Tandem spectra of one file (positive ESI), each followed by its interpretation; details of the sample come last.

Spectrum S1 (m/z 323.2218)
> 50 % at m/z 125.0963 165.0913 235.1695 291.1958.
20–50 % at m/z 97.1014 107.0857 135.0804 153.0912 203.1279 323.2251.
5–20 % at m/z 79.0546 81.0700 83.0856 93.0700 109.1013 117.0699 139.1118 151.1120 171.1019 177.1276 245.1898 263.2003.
Likely formula C19H30O4 ([M+H]+, ion C19H31O4+). Confidence 0.88. It comes off at 10.8 min.
Annotated peaks: 323.2251 = C19H31O4+ (precursor); 291.1958 = C18H27O3+; 263.2003 = C17H27O2+; 245.1898 = C17H25O+; 235.1695 = C15H23O2+; 203.1279 = C10H19O4+; 177.1276 = C12H17O+; 171.1019 = C9H15O3+; 165.0913 = C10H13O2+; 153.0912 = C9H13O2+; 151.1120 = C10H15O+; 139.1118 = C9H15O+; 135.0804 = C9H11O+; 125.0963 = C8H13O+; 117.0699 = C9H9+; 109.1013 = C8H13+; 107.0857 = C8H11+; 97.1014 = C7H13+; 93.0700 = C7H9+; 83.0856 = C6H11+; 81.0700 = C6H9+; 79.0546 = C6H7+

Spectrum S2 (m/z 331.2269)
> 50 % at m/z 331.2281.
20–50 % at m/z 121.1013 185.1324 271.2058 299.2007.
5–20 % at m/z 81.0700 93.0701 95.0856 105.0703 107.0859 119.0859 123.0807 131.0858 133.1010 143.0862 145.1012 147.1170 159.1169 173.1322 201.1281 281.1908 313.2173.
Ion formula C21H31O3+; adduct and structure open. Confidence 1.00. It comes off at 10.8 min.
Annotated peaks: 331.2281 = C21H31O3+ (precursor); 313.2173 = C21H29O2+; 299.2007 = C20H27O2+; 281.1908 = C20H25O+; 271.2058 = C19H27O+; 201.1281 = C14H17O+; 185.1324 = C14H17+; 173.1322 = C13H17+; 159.1169 = C12H15+; 147.1170 = C11H15+; 145.1012 = C11H13+; 143.0862 = C11H11+; 133.1010 = C10H13+; 131.0858 = C10H11+; 123.0807 = C8H11O+; 121.1013 = C9H13+; 119.0859 = C9H11+; 107.0859 = C8H11+; 105.0703 = C8H9+; 95.0856 = C7H11+; 93.0701 = C7H9+; 81.0700 = C6H9+

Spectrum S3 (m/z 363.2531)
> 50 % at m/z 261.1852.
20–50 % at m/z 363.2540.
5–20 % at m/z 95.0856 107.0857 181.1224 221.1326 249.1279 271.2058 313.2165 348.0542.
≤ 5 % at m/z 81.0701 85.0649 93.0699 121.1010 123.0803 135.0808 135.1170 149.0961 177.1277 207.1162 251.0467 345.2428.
Ion formula C22H35O4+; adduct and structure open. Confidence 1.00. It comes off at 10.9 min.
Annotated peaks: 363.2540 = C22H35O4+ (precursor); 345.2428 = C22H33O3+; 313.2165 = C21H29O2+; 271.2058 = C19H27O+; 261.1852 = C17H25O2+; 181.1224 = C11H17O2+; 177.1277 = C12H17O+; 135.1170 = C10H15+; 121.1010 = C9H13+; 107.0857 = C8H11+; 95.0856 = C7H11+

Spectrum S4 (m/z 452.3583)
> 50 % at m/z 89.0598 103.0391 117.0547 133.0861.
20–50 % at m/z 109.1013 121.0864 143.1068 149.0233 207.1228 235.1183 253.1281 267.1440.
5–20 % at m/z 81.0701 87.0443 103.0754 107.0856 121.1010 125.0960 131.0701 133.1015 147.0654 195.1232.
Likely formula C23H46O7 ([M+NH4]+, ion C23H50NO7+). Confidence 0.91. It comes off at 10.9 min.
Annotated peaks: 267.1440 = C11H23O7+; 253.1281 = C10H21O7+; 235.1183 = C10H19O6+; 207.1228 = C9H19O5+; 195.1232 = C8H19O5+; 147.0654 = C6H11O4+; 143.1068 = C8H15O2+; 133.1015 = C10H13+; 133.0861 = C6H13O3+; 131.0701 = C6H11O3+; 125.0960 = C8H13O+; 121.1010 = C9H13+; 121.0864 = C5H13O3+; 117.0547 = C5H9O3+; 109.1013 = C8H13+; 107.0856 = C8H11+; 103.0754 = C5H11O2+; 103.0391 = C4H7O3+; 89.0598 = C4H9O2+; 87.0443 = C4H7O2+; 81.0701 = C6H9+

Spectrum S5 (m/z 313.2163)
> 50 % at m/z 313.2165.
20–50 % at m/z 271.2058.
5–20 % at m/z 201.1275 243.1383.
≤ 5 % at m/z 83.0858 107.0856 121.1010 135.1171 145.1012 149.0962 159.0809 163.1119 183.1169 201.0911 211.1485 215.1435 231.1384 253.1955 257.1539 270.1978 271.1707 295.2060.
Ion formula C21H29O2+; adduct and structure open. Confidence 1.00. It comes off at 10.9 min.
Annotated peaks: 313.2165 = C21H29O2+ (precursor); 295.2060 = C21H27O+; 271.2058 = C19H27O+; 270.1978 = C19H26O+•; 257.1539 = C17H21O2+; 253.1955 = C19H25+; 243.1383 = C16H19O2+; 231.1384 = C15H19O2+; 215.1435 = C15H19O+; 211.1485 = C16H19+; 201.1275 = C14H17O+; 201.0911 = C13H13O2+; 183.1169 = C14H15+; 163.1119 = C11H15O+; 159.0809 = C11H11O+; 149.0962 = C10H13O+; 145.1012 = C11H13+; 135.1171 = C10H15+; 121.1010 = C9H13+; 107.0856 = C8H11+; 83.0858 = C6H11+

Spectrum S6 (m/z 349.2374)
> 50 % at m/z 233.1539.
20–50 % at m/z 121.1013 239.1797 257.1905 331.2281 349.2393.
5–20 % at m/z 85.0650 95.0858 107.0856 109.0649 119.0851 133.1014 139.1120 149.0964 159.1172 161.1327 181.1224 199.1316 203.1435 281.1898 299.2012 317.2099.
Ion formula C21H33O4+; adduct and structure open. Confidence 1.00. It comes off at 10.9 min.
Annotated peaks: 349.2393 = C21H33O4+ (precursor); 299.2012 = C20H27O2+; 281.1898 = C20H25O+; 257.1905 = C18H25O+; 239.1797 = C18H23+; 233.1539 = C15H21O2+; 203.1435 = C14H19O+; 181.1224 = C11H17O2+; 161.1327 = C12H17+; 159.1172 = C12H15+; 149.0964 = C10H13O+; 139.1120 = C9H15O+; 133.1014 = C10H13+; 121.1013 = C9H13+; 119.0851 = C9H11+; 109.0649 = C7H9O+; 107.0856 = C8H11+; 95.0858 = C7H11+; 85.0650 = C5H9O+

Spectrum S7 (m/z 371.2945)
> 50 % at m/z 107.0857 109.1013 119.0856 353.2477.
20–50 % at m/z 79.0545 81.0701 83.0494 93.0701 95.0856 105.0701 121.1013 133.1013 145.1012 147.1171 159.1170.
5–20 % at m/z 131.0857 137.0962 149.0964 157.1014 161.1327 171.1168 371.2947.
Ion formula C25H39O2+; adduct and structure open. Confidence 1.00. It comes off at 10.9 min.
Annotated peaks: 371.2947 = C25H39O2+ (precursor); 171.1168 = C13H15+; 161.1327 = C12H17+; 159.1170 = C12H15+; 157.1014 = C12H13+; 149.0964 = C10H13O+; 147.1171 = C11H15+; 145.1012 = C11H13+; 137.0962 = C9H13O+; 133.1013 = C10H13+; 131.0857 = C10H11+; 121.1013 = C9H13+; 119.0856 = C9H11+; 109.1013 = C8H13+; 107.0857 = C8H11+; 105.0701 = C8H9+; 95.0856 = C7H11+; 93.0701 = C7H9+; 83.0494 = C5H7O+; 81.0701 = C6H9+; 79.0545 = C6H7+

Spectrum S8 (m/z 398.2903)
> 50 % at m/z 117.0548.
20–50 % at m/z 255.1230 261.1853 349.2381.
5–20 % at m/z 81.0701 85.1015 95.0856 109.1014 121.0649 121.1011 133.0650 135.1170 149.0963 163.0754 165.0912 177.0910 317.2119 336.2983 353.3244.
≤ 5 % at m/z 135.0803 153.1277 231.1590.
Likely formula C22H36O5 ([M+NH4]+, ion C22H40NO5+). Confidence 0.92. It comes off at 10.9 min.
Annotated peaks: 349.2381 = C21H33O4+; 317.2119 = C20H29O3+; 255.1230 = C13H19O5+; 231.1590 = C12H23O4+; 177.0910 = C11H13O2+; 165.0912 = C10H13O2+; 163.0754 = C10H11O2+; 153.1277 = C10H17O+; 149.0963 = C10H13O+; 135.1170 = C10H15+; 133.0650 = C9H9O+; 121.1011 = C9H13+; 121.0649 = C8H9O+; 117.0548 = C5H9O3+; 109.1014 = C8H13+; 95.0856 = C7H11+; 85.1015 = C6H13+; 81.0701 = C6H9+

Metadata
Source given for the study: Ocean Environmental Samples
Mass spectrometer: Q Exactive
Sample metadata: method: Q Exactive
Dataset: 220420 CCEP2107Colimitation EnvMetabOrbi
Keywords: Ocean
